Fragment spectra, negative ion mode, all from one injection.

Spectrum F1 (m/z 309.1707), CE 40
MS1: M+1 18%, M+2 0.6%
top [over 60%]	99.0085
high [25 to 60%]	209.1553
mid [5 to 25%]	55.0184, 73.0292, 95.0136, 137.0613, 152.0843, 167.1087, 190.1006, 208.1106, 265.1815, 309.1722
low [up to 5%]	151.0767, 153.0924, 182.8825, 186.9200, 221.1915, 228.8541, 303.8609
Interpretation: Ion formula C17H25O5-; adduct and structure open. Confidence 1.00. It comes off at 721 s.
Assigned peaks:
- 55.0184 C3H3O-
- 73.0292 C3H5O2-
- 95.0136 C5H3O2-
- 99.0085 C4H3O3-
- 137.0613 C8H9O2-
- 152.0843 C9H12O2-•
- 153.0924 C9H13O2-
- 167.1087 C10H15O2-
- 190.1006 C12H14O2-•
- 208.1106 C12H16O3-•
- 209.1553 C13H21O2-
- 221.1915 C15H25O- (C2O4 lost)
- 265.1815 C16H25O3- (CO2 lost)
- 309.1722 C17H25O5- (precursor)

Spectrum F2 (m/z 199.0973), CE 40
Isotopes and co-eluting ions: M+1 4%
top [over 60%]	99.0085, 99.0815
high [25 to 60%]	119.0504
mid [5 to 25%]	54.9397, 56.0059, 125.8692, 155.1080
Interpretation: Ion formula C10H15O4-; adduct and structure open. Confidence 1.00. It comes off at 677 s.
Assigned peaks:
- 99.0085 C4H3O3-
- 99.0815 C6H11O-
- 119.0504 C8H7O- (C2H8O3 lost)
- 155.1080 C9H15O2- (CO2 lost)

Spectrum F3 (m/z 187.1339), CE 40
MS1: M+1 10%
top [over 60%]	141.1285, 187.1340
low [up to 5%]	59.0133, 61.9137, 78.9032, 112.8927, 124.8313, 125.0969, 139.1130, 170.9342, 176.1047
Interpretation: Ion formula C10H19O3-; adduct and structure open. Class: Fatty Acyls. Confidence 1.00. It comes off at 709 s.
Assigned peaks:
- 125.0969 C8H13O- (C2H6O2 lost)
- 141.1285 C9H17O- (CH2O2 lost)
- 187.1340 C10H19O3- (precursor)

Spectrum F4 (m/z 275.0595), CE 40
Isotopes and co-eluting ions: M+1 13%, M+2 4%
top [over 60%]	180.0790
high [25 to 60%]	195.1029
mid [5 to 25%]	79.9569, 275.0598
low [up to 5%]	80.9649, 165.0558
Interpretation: Ion formula C11H15O6S-; adduct and structure open. Class: Organic sulfuric acids and derivatives. Confidence 1.00. It comes off at 678 s.
Assigned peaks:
- 180.0790 C10H12O3-•
- 195.1029 C11H15O3- (SO3 lost)
- 275.0598 C11H15O6S- (precursor)

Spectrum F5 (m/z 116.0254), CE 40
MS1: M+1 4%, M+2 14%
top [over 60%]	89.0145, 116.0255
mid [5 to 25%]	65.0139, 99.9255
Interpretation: Likely formula C6H3N3 ([M-H]-, ion C6H2N3-). Confidence 0.99. It comes off at 678 s.
Possible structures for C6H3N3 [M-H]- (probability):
- prop-2-ene-1,1,3-tricarbonitrile, N#CC=CC(C#N)C#N 0.37
- 1H-pyrrole-3,4-dicarbonitrile, N#Cc1c[nH]cc1C#N 0.05
- other 0.58

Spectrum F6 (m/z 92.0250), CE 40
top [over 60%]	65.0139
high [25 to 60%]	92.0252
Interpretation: Likely formula C4H3N3 ([M-H]-, ion C4H2N3-). Confidence 0.99. It comes off at 733 s.
Possible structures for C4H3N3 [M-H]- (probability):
- 2-(aminomethylidene)propanedinitrile, N#CC(C#N)=CN 0.29
- 2-aminobut-2-enedinitrile, N#CC=C(N)C#N 0.05
- 1H-pyrazole-4-carbonitrile, N#Cc1cn[nH]c1 0.04
- other 0.62
Assigned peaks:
- 65.0139 C3HN2- (HCN lost)
- 92.0252 C4H2N3- (precursor)

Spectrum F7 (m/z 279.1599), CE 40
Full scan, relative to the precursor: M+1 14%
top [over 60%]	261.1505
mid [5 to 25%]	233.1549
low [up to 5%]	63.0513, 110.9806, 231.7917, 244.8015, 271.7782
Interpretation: Ion formula C16H23O4-; adduct and structure open. Confidence 0.99. It comes off at 725 s.
Assigned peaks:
- 233.1549 C15H21O2- (CH2O2 lost)
- 261.1505 C16H21O3- (H2O lost)

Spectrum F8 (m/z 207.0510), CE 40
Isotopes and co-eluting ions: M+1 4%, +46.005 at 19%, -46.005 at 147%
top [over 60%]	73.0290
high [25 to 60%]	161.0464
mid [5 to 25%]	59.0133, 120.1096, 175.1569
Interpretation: Ion formula C7H11O7-; adduct and structure open. Confidence 0.99. It comes off at 663 s.
Assigned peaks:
- 59.0133 C2H3O2-
- 73.0290 C3H5O2-
- 161.0464 C6H9O5- (CH2O2 lost)

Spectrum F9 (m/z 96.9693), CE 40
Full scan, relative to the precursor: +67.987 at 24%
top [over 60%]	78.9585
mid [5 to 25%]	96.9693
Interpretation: Ion formula H2O4P-; adduct and structure open. May be an in-source fragment. Confidence 0.98. It comes off at 744 s.
Assigned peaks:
- 78.9585 O3P- (H2O lost)
- 96.9693 H2O4P- (precursor)

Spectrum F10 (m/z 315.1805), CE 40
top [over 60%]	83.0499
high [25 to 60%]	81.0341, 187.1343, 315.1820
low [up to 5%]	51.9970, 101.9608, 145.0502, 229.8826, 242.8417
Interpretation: Likely formula C16H28O6 ([M-H]-, ion C16H27O6-). Class: Fatty Acyls. Confidence 1.00. It comes off at 687 s.
Possible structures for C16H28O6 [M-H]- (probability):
- O=C(O)CCCCCCCCCOC(=O)CCCCC(=O)O (in silico) 0.16
- other 0.84
Assigned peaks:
- 81.0341 C5H5O-
- 83.0499 C5H7O-
- 187.1343 C10H19O3-
- 315.1820 C16H27O6- (precursor)

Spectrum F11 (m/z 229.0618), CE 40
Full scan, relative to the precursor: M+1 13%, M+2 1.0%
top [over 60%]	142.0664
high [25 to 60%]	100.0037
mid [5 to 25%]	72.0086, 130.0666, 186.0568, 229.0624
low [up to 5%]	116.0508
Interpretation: Ion formula C12H9N2O3-; adduct and structure open. Class: Indoles and derivatives. Confidence 1.00. It comes off at 688 s.
Assigned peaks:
- 72.0086 C2H2NO2-
- 100.0037 C3H2NO3-
- 116.0508 C8H6N-
- 130.0666 C9H8N- (C3HNO3 lost)
- 142.0664 C10H8N- (C2HNO3 lost)
- 186.0568 C11H8NO2- (HNCO lost)
- 229.0624 C12H9N2O3- (precursor)

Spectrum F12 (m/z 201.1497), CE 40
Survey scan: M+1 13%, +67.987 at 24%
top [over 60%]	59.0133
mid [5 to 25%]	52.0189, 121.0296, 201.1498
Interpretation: Ion formula C11H21O3-; adduct and structure open. Confidence 0.98. It comes off at 695 s.
Assigned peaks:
- 59.0133 C2H3O2-
- 201.1498 C11H21O3- (precursor)

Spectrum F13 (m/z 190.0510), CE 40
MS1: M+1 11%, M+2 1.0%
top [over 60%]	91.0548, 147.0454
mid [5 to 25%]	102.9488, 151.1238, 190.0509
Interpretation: Ion formula C10H8NO3-; adduct and structure open. Confidence 0.99. It comes off at 688 s.
Assigned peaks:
- 91.0548 C7H7- (C3HNO3 lost)
- 147.0454 C9H7O2- (HNCO lost)
- 190.0509 C10H8NO3- (precursor)

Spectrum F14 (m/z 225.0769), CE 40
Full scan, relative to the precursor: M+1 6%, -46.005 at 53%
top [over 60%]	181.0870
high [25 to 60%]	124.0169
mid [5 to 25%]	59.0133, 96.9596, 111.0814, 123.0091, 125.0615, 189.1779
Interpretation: Ion formula C11H13O5-; adduct and structure open. Confidence 0.93. It comes off at 699 s.
Assigned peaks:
- 59.0133 C2H3O2-
- 111.0814 C7H11O-
- 124.0169 C6H4O3-•
- 125.0615 C7H9O2-
- 181.0870 C10H13O3- (CO2 lost)

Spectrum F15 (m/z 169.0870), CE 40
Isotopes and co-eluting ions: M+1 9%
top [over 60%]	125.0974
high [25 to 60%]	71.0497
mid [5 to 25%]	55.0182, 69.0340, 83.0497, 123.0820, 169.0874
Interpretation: Ion formula C9H13O3-; adduct and structure open. This ion alone may not settle the call. Confidence 0.98. It comes off at 673 s.
Assigned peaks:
- 55.0182 C3H3O-
- 69.0340 C4H5O-
- 71.0497 C4H7O- (C5H6O2 lost)
- 83.0497 C5H7O- (C4H6O2 lost)
- 123.0820 C8H11O- (CH2O2 lost)
- 125.0974 C8H13O- (CO2 lost)
- 169.0874 C9H13O3- (precursor)

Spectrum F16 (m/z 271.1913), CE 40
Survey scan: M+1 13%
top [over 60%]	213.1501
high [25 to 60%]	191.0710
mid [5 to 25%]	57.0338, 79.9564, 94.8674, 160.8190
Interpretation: Ion formula C15H27O4-; adduct and structure open. Confidence 0.96. It comes off at 658 s.
Assigned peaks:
- 57.0338 C3H5O-
- 213.1501 C12H21O3- (C3H6O lost)

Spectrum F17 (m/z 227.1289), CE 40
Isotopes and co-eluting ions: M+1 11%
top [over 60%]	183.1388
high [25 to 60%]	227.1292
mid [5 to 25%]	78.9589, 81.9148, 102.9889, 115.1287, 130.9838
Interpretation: Likely formula C12H20O4 ([M-H]-, ion C12H19O4-). Confidence 0.99. It comes off at 678 s.
Assigned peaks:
- 183.1388 C11H19O2- (CO2 lost)
- 227.1292 C12H19O4- (precursor)

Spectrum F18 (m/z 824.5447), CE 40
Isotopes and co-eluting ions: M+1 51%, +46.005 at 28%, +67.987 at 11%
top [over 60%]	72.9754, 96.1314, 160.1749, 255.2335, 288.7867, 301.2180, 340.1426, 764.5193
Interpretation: phosphatidylcholine; PC 16:0_20:5; C44H78NO8P; [M+HCOO]-. It comes off at 741 s.
Assigned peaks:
- 255.2335 C16H31O2-
- 301.2180 C20H29O2-

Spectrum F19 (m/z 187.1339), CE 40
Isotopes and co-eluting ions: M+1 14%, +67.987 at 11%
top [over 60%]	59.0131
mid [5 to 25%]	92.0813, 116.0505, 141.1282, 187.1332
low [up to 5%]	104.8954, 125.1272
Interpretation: Ion formula C10H19O3-; adduct and structure open. Confidence 1.00. It comes off at 680 s.
Assigned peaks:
- 59.0131 C2H3O2-
- 141.1282 C9H17O- (CH2O2 lost)
- 187.1332 C10H19O3- (precursor)

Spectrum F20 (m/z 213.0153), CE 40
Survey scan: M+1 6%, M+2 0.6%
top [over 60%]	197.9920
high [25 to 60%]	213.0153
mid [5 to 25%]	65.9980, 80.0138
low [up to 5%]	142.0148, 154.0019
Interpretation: Ion formula probably C7H5N2O6-. Confidence 0.67. It comes off at 673 s.
Assigned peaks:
- 65.9980 C3NO-
- 80.0138 C4H2NO-
- 142.0148 C5H4NO4- (C2HNO2 lost)
- 213.0153 C7H5N2O6- (precursor)

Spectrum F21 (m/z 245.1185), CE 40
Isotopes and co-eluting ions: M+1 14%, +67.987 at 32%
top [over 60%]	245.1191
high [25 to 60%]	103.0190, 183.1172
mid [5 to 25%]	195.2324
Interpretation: Ion formula C15H17O3-; adduct and structure open. Confidence 0.99. It comes off at 685 s.
Assigned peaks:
- 183.1172 C14H15- (CH2O3 lost)
- 245.1191 C15H17O3- (precursor)

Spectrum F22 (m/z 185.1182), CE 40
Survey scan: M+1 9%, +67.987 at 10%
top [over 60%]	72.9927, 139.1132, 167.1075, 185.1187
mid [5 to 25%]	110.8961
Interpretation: Ion formula C10H17O3-; adduct and structure open. Confidence 1.00. It comes off at 673 s.
Assigned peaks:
- 72.9927 C2HO3-
- 139.1132 C9H15O- (CH2O2 lost)
- 167.1075 C10H15O2- (H2O lost)
- 185.1187 C10H17O3- (precursor)

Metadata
Organism: Canis lupus familiaris
Acquired on: Thermo Q Exactive Orbitrap
Preparation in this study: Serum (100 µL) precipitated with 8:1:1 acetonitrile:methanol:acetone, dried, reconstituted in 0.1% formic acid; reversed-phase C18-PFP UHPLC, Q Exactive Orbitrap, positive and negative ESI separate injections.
Material: serum
Sample: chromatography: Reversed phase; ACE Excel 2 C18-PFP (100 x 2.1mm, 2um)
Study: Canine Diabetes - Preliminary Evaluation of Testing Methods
